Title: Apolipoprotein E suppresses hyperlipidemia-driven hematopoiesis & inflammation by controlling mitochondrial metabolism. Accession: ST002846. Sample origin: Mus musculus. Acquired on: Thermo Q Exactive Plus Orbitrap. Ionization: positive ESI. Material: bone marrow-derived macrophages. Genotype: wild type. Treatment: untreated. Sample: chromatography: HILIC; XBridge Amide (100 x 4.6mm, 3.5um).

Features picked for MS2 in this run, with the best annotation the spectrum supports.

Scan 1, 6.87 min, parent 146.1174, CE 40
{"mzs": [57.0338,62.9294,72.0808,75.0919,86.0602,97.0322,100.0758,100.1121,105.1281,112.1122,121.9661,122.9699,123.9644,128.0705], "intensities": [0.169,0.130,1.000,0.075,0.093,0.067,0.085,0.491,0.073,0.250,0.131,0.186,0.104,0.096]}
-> Ion formula C7H16NO2+; adduct and structure open. Confidence 1.00.
Fragment ions: 57.0338 C3H5O+ loss of C4H11NO | 72.0808 C4H10N+ loss of C3H6O2 | 86.0602 C4H8NO+ loss of C3H8O | 100.0758 C5H10NO+ loss of C2H6O | 100.1121 C6H14N+ loss of CH2O2

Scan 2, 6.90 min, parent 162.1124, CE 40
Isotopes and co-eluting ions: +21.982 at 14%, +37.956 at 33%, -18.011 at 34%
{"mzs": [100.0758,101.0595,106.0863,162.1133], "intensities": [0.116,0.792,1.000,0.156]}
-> Ion formula C7H16NO3+; adduct and structure open. Confidence 0.98.
Fragment ions: 100.0758 C5H10NO+ loss of C2H6O2 | 101.0595 C5H9O2+ loss of C2H7NO | 106.0863 C4H12NO2+ loss of C3H4O | 162.1133 precursor

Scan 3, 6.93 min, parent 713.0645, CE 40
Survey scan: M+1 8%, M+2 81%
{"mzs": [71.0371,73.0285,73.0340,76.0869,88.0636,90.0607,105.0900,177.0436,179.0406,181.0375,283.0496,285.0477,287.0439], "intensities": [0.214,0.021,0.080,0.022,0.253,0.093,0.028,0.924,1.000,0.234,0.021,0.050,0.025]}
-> No confident match or formula.

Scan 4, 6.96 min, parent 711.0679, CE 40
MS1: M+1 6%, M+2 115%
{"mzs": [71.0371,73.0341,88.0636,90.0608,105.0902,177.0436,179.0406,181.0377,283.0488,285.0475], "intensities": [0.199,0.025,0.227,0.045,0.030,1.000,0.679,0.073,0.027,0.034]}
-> No confident match or formula.

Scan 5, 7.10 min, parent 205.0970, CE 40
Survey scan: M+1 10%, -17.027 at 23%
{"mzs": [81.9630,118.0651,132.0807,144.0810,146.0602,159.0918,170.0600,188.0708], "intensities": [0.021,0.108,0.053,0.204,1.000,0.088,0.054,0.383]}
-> [M+H]+, C11H12N2O2, C(N)(Cc1c[nH]c2ccccc12)C(=O)O, Tryptophan [level 2]. Class: Indoles and derivatives.
Fragment ions: 118.0651 C8H8N+ (piece *c1c[nH]c2ccccc12) | 132.0807 C9H10N+ (piece *Cc1c[nH]c2ccccc12) | 144.0810 C10H10N+ loss of CH3NO2 | 146.0602 C9H8NO+ loss of C2H5NO | 159.0918 C10H11N2+ tryptophan immonium | 170.0600 C11H8NO+ loss of H2O + NH3 | 188.0708 C11H10NO2+ loss of NH3

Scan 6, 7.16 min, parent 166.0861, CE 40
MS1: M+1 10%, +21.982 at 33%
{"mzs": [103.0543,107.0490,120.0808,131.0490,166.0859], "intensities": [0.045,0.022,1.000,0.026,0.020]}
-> [M+H]+ of Phenylalanine (C9H11NO2); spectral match. NC(Cc1ccccc1)C(=O)O. Compound class: Organic acids and derivatives / Carboxylic acids and derivatives.
Fragment ions: 103.0543 C8H7+ loss of CH5NO2 | 107.0490 C7H7O+ loss of C2H5NO | 120.0808 C8H10N+ loss of CH2O2 | 131.0490 C9H7O+ loss of H2O + NH3 | 166.0859 precursor

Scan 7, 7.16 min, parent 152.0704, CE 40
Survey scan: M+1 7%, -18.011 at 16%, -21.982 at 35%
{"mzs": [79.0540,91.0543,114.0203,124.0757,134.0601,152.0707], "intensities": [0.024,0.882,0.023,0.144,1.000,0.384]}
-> Ion C8H10NO2+, likely [M+H]+ of C8H9NO2; structure open. Confidence 0.77.
Possible structures (probability): N-Methylanthranilic Acid, CNc1ccccc1C(=O)O as [M+H]+ 0.34 | pyridoxine, Cc1ncc(CO)c(CO)c1O as [M+H-H2O]+ 0.03 | not listed 0.63
Fragment ions: 91.0543 C7H7+ loss of CH3NO2 | 124.0757 C7H10NO+ loss of CO | 134.0601 C8H8NO+ loss of H2O | 152.0707 precursor

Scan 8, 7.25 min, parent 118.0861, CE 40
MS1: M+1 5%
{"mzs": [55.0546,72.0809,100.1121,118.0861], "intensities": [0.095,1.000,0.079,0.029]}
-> Ion formula C5H12NO2+; adduct and structure open. Likely class: Carboxylic acids and derivatives. Confidence 1.00.
Fragment ions: 55.0546 C4H7+ loss of CH5NO2 | 72.0809 C4H10N+ loss of CH2O2 | 118.0861 precursor

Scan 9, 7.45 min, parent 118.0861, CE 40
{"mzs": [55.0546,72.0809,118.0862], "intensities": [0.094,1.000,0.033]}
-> Ion formula C5H12NO2+; adduct and structure open. Likely class: Carboxylic acids and derivatives. Confidence 1.00.
Fragment ions: 55.0546 C4H7+ loss of CH5NO2 | 72.0809 C4H10N+ loss of CH2O2 | 118.0862 precursor

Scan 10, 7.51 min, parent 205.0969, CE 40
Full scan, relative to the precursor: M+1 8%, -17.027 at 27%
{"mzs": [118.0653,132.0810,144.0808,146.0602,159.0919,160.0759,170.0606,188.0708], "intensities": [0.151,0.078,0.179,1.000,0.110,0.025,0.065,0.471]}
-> [M+H]+ of Tryptophan (C11H12N2O2); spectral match. NC(Cc1c[nH]c2ccccc12)C(=O)O.
Fragment ions: 118.0653 C8H8N+ (piece *c1c[nH]c2ccccc12) | 132.0810 C9H10N+ (piece *Cc1c[nH]c2ccccc12) | 144.0808 C10H10N+ loss of CH3NO2 | 146.0602 C9H8NO+ loss of C2H5NO | 159.0919 C10H11N2+ tryptophan immonium | 160.0759 C10H10NO+ loss of CH3NO | 170.0606 C11H8NO+ loss of H2O + NH3 | 188.0708 C11H10NO2+ loss of NH3

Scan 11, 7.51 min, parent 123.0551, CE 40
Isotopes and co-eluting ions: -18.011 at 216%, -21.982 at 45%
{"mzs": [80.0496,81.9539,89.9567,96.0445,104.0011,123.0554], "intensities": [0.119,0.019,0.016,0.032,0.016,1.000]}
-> Ion C6H7N2O+, likely [M+H]+ of C6H6N2O; structure open. Confidence 0.95.
Possible structures for C6H6N2O [M+H]+ (probability): Nicotinamide, NC(=O)c1cccnc1 0.30 | Isonicotinamide, NC(=O)c1ccncc1 0.30 | not listed 0.40
Fragment ions: 80.0496 C5H6N+ loss of HNCO | 96.0445 C5H6NO+ loss of HCN | 123.0554 precursor

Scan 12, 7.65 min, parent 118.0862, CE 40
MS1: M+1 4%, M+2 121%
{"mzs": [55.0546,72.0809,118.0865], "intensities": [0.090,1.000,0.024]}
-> Ion formula C5H12NO2+; adduct and structure open. Likely class: Carboxylic acids and derivatives. Confidence 1.00.
Fragment ions: 55.0546 C4H7+ loss of CH5NO2 | 72.0809 C4H10N+ loss of CH2O2 | 118.0865 precursor

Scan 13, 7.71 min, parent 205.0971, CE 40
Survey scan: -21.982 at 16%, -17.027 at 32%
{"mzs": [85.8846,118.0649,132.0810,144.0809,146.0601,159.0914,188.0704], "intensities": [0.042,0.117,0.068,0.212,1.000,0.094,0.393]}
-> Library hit: Tryptophan; C11H12N2O2; [M+H]+; NC(Cc1c[nH]c2ccccc12)C(=O)O. Alternative with the same formula: O=C(O)CNCc1c[nH]c2ccccc12.
Fragment ions: 118.0649 C8H8N+ loss of C3H5NO2 | 132.0810 C9H10N+ loss of C2H3NO2 | 144.0809 C10H10N+ loss of CH3NO2 | 146.0601 C9H8NO+ loss of C2H5NO | 159.0914 C10H11N2+ loss of CH2O2 | 188.0704 C11H10NO2+ loss of NH3

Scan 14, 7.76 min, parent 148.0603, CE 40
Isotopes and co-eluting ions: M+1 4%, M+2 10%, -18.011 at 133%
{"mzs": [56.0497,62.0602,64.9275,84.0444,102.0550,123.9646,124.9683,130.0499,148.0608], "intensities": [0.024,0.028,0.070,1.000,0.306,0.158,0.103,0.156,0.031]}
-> [M+H]+, C5H9NO4, NC(CCC(=O)O)C(=O)O, glutamic acid [level 2].
Fragment ions: 56.0497 C3H6N+ loss of C2H4O4 | 84.0444 C4H6NO+ loss of CH2O2 + H2O | 102.0550 C4H8NO2+ loss of CH2O2 | 130.0499 C5H8NO3+ loss of H2O | 148.0608 precursor

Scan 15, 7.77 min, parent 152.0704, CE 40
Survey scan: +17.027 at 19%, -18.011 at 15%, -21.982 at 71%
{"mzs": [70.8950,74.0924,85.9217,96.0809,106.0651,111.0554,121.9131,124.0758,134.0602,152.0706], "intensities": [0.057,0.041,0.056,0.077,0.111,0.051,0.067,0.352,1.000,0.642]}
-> Ion formula C8H10NO2+; adduct and structure open. Confidence 1.00.
Possible structures for C8H11NO3 [M+H-H2O]+ (probability): pyridoxine, Cc1ncc(CO)c(CO)c1O 0.30 | not listed 0.70
Fragment ions: 96.0809 C6H10N+ loss of C2O2 | 106.0651 C7H8N+ loss of CH2O2 | 124.0758 C7H10NO+ loss of CO | 134.0602 C8H8NO+ loss of H2O | 152.0706 precursor

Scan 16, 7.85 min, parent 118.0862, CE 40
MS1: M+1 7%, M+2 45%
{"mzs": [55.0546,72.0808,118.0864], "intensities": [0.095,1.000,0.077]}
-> Ion formula C5H12NO2+; adduct and structure open. Likely class: Carboxylic acids and derivatives. Confidence 1.00.
Fragment ions: 55.0546 C4H7+ loss of CH5NO2 | 72.0808 C4H10N+ loss of CH2O2 | 118.0864 precursor

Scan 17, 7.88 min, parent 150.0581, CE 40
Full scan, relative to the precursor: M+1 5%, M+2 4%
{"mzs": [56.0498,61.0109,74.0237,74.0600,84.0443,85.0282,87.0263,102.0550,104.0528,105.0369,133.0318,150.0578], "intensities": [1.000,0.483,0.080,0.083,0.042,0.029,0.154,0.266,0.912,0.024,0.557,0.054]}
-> [M+H]+ of Methionine (C5H11NO2S); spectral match. CSCCC(N)C(=O)O. Class: Carboxylic acids and derivatives.
Fragment ions: 56.0498 C3H6N+ loss of C2H6O2S | 61.0109 C2H5S+ loss of C3H7NO2 | 74.0237 C2H4NO2+ loss of C3H8S | 74.0600 C3H8NO+ loss of C2H4OS | 84.0443 C4H6NO+ loss of CH6OS | 85.0282 C4H5O2+ loss of CH7NS | 87.0263 C4H7S+ loss of CH5NO2 | 102.0550 C4H8NO2+ loss of CH4S | 104.0528 C4H10NS+ loss of CH2O2 | 105.0369 C4H9OS+ loss of CH3NO | 133.0318 C5H9O2S+ loss of NH3 | 150.0578 precursor

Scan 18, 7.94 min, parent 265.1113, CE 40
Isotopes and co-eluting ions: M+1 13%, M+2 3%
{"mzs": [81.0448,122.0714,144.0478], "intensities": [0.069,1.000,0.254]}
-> Ion formula C12H17N4OS+; adduct and structure open. Likely class: Diazines. Confidence 1.00.
Fragment ions: 81.0448 C4H5N2+ loss of C8H12N2OS | 122.0714 C6H8N3+ loss of C6H9NOS | 144.0478 C6H10NOS+ loss of C6H7N3

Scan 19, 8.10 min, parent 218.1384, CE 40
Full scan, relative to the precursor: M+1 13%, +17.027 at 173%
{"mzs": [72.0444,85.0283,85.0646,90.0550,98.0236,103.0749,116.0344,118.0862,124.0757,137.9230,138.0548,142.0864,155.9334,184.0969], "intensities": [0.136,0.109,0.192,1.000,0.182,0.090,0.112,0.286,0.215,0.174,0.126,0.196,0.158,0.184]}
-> Ion formula C10H20NO4+; adduct and structure open. Confidence 1.00.
Fragment ions: 72.0444 C3H6NO+ loss of C7H14O3 | 85.0283 C4H5O2+ loss of C6H15NO2 | 85.0646 C5H9O+ loss of C5H11NO3 | 90.0550 C3H8NO2+ loss of C7H12O2 | 98.0236 C4H4NO2+ loss of C6H16O2 | 103.0749 C5H11O2+ loss of C5H9NO2 | 116.0344 C4H6NO3+ loss of C6H14O | 118.0862 C5H12NO2+ loss of C5H8O2 | 124.0757 C7H10NO+ loss of C3H10O3 | 138.0548 C7H8NO2+ loss of C3H12O2 | 142.0864 C7H12NO2+ loss of C3H8O2 | 184.0969 C9H14NO3+ loss of CH6O

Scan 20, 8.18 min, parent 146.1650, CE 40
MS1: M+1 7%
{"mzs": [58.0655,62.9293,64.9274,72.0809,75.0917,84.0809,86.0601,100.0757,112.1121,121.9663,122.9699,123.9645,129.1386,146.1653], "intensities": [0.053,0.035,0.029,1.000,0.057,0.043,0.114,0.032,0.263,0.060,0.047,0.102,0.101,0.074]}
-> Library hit: spermidine; C7H19N3; [M+H]+; NCCCCNCCCN.
Fragment ions: 58.0655 C3H8N+ loss of C4H12N2 | 72.0809 C4H10N+ (piece *CCCCN) | 75.0917 C3H11N2+ loss of C4H9N | 129.1386 C7H17N2+ loss of NH3 | 146.1653 precursor

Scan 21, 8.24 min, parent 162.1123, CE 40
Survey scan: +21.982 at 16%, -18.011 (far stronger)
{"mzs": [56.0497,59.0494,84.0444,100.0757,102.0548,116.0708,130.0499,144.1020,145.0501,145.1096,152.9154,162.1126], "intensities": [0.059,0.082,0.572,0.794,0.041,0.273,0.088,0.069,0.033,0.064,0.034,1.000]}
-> Ion formula C7H16NO3+; adduct and structure open. Confidence 0.90.
Fragment ions: 56.0497 C3H6N+ loss of C4H10O3 | 59.0494 C3H7O+ loss of C4H9NO2 | 84.0444 C4H6NO+ loss of C3H10O2 | 100.0757 C5H10NO+ loss of C2H6O2 | 102.0548 C4H8NO2+ loss of C3H8O | 116.0708 C5H10NO2+ loss of C2H6O | 144.1020 C7H14NO2+ loss of H2O | 162.1126 precursor

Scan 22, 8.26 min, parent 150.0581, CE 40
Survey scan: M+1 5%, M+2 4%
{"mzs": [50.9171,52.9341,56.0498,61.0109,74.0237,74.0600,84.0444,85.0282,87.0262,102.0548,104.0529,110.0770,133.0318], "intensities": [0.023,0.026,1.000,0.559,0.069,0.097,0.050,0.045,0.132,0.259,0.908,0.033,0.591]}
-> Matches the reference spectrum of Methionine. Formula C5H11NO2S, ion [M+H]+, structure CSCCC(N)C(=O)O. Compound class: Organic acids and derivatives > Carboxylic acids and derivatives.
Fragment ions: 56.0498 C3H6N+ loss of C2H6O2S | 61.0109 C2H5S+ loss of C3H7NO2 | 74.0237 C2H4NO2+ loss of C3H8S | 74.0600 C3H8NO+ loss of C2H4OS | 84.0444 C4H6NO+ loss of CH6OS | 85.0282 C4H5O2+ loss of CH7NS | 87.0262 C4H7S+ loss of CH5NO2 | 102.0548 C4H8NO2+ loss of CH4S | 104.0529 C4H10NS+ loss of CH2O2 | 133.0318 C5H9O2S+ loss of NH3

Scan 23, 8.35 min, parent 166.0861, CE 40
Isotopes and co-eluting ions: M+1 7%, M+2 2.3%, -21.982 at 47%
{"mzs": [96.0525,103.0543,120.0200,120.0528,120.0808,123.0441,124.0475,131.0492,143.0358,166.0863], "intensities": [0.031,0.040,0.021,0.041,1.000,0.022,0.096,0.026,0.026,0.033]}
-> Neutral formula C9H11NO2 ([M+H]+); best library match Phenylalanine, SMILES NC(Cc1ccccc1)C(=O)O.
Fragment ions: 103.0543 C8H7+ loss of CH5NO2 | 120.0808 C8H10N+ loss of CH2O2 | 131.0492 C9H7O+ loss of H2O + NH3 | 166.0863 precursor

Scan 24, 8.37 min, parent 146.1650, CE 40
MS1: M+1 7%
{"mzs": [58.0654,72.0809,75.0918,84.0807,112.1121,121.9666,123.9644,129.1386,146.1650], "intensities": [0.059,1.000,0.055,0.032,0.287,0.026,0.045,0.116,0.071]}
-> spermidine, C7H19N3, [M+H]+, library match (level 2). SMILES NCCCCNCCCN.
Fragment ions: 58.0654 C3H8N+ loss of C4H12N2 | 72.0809 C4H10N+ (piece *CCCCN) | 75.0918 C3H11N2+ loss of C4H9N | 129.1386 C7H17N2+ loss of NH3 | 146.1650 precursor

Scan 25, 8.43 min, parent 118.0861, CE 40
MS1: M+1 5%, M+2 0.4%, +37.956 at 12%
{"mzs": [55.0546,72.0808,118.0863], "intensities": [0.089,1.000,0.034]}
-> Ion formula C5H12NO2+; adduct and structure open. Likely class: Carboxylic acids and derivatives. Confidence 1.00.
Fragment ions: 55.0546 C4H7+ loss of CH5NO2 | 72.0808 C4H10N+ loss of CH2O2 | 118.0863 precursor

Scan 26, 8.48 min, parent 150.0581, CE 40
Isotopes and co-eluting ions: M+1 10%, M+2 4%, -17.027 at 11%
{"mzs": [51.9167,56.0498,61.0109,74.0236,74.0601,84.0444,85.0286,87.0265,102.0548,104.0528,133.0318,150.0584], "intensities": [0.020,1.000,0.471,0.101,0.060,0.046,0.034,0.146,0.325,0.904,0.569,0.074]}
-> [M+H]+ of Methionine (C5H11NO2S); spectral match. CSCCC(N)C(=O)O.
Fragment ions: 56.0498 C3H6N+ loss of C2H6O2S | 61.0109 C2H5S+ loss of C3H7NO2 | 74.0236 C2H4NO2+ loss of C3H8S | 74.0601 C3H8NO+ loss of C2H4OS | 84.0444 C4H6NO+ loss of CH6OS | 85.0286 C4H5O2+ loss of CH7NS | 87.0265 C4H7S+ loss of CH5NO2 | 102.0548 C4H8NO2+ loss of CH4S | 104.0528 C4H10NS+ loss of CH2O2 | 133.0318 C5H9O2S+ loss of NH3 | 150.0584 precursor

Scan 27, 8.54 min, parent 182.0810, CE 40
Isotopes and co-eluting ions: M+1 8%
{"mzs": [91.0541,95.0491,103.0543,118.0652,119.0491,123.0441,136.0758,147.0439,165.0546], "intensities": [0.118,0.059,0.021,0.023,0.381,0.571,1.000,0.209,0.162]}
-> [M+H]+ of Tyrosine (C9H11NO3); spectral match. NC(Cc1ccc(O)cc1)C(=O)O. (Organic acids and derivatives > Carboxylic acids and derivatives).
Fragment ions: 91.0541 C7H7+ loss of C2H5NO3 | 95.0491 C6H7O+ loss of C3H5NO2 | 119.0491 C8H7O+ loss of CH5NO2 | 123.0441 C7H7O2+ loss of C2H5NO | 136.0758 C8H10NO+ loss of CH2O2 | 147.0439 C9H7O2+ loss of H2O + NH3 | 165.0546 C9H9O3+ loss of NH3

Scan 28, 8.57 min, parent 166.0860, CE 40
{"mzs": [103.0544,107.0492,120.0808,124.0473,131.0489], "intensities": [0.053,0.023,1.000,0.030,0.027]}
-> Phenylalanine, C9H11NO2, [M+H]+, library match (level 2). SMILES NC(Cc1ccccc1)C(=O)O.
Fragment ions: 103.0544 C8H7+ loss of CH5NO2 | 107.0492 C7H7O+ loss of C2H5NO | 120.0808 C8H10N+ loss of CH2O2 | 131.0489 C9H7O+ loss of H2O + NH3

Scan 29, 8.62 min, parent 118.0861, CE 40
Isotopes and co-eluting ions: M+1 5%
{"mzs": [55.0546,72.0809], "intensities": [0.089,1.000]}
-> Ion formula C5H12NO2+; adduct and structure open. Likely class: Carboxylic acids and derivatives. Confidence 1.00.
Fragment ions: 55.0546 C4H7+ loss of CH5NO2 | 72.0809 C4H10N+ loss of CH2O2

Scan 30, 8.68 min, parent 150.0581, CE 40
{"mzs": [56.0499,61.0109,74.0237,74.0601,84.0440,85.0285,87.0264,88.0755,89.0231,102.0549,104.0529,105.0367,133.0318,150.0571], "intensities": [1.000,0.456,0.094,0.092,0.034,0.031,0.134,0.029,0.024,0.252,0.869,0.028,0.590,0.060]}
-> Neutral formula C5H11NO2S ([M+H]+); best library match Methionine, SMILES S(C)CCC(N)C(=O)O.
Fragment ions: 56.0499 C3H6N+ loss of C2H6O2S | 61.0109 C2H5S+ loss of C3H7NO2 | 74.0237 C2H4NO2+ loss of C3H8S | 74.0601 C3H8NO+ loss of C2H4OS | 84.0440 C4H6NO+ loss of CH6OS | 85.0285 C4H5O2+ loss of CH7NS | 87.0264 C4H7S+ loss of CH5NO2 | 102.0549 C4H8NO2+ loss of CH4S | 104.0529 C4H10NS+ loss of CH2O2 | 105.0367 C4H9OS+ loss of CH3NO | 133.0318 C5H9O2S+ loss of NH3 | 150.0571 precursor

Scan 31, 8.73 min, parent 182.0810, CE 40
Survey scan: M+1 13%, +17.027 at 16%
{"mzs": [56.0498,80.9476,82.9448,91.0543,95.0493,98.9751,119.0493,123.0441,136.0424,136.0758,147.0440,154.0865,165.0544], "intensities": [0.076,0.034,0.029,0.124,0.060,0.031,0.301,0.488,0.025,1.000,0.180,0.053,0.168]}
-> Tyrosine, C9H11NO3, [M+H]+, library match (level 2). SMILES Oc1ccc(CC(N)C(=O)O)cc1. Belongs to Organic acids and derivatives / Carboxylic acids and derivatives.
Fragment ions: 91.0543 C7H7+ loss of C2H5NO3 | 95.0493 C6H7O+ loss of C3H5NO2 | 119.0493 C8H7O+ loss of CH5NO2 | 123.0441 C7H7O2+ loss of C2H5NO | 136.0758 C8H10NO+ loss of CH2O2 | 147.0440 C9H7O2+ loss of H2O + NH3 | 165.0544 C9H9O3+ loss of NH3

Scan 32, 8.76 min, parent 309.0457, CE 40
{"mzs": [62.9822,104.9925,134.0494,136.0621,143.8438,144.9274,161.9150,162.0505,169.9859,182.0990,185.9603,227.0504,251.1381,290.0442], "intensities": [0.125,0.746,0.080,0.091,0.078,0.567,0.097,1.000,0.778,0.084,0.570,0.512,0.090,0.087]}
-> No annotation.

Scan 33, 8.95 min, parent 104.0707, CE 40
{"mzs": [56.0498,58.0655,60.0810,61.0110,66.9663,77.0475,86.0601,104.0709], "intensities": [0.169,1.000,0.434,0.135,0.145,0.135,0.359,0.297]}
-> Ion C4H10NO2+, likely [M+H]+ of C4H9NO2; structure open. Confidence 0.84.
Fragment ions: 56.0498 C3H6N+ loss of CH4O2 | 58.0655 C3H8N+ loss of CH2O2 | 60.0810 C3H10N+ loss of CO2 | 86.0601 C4H8NO+ loss of H2O | 104.0709 precursor
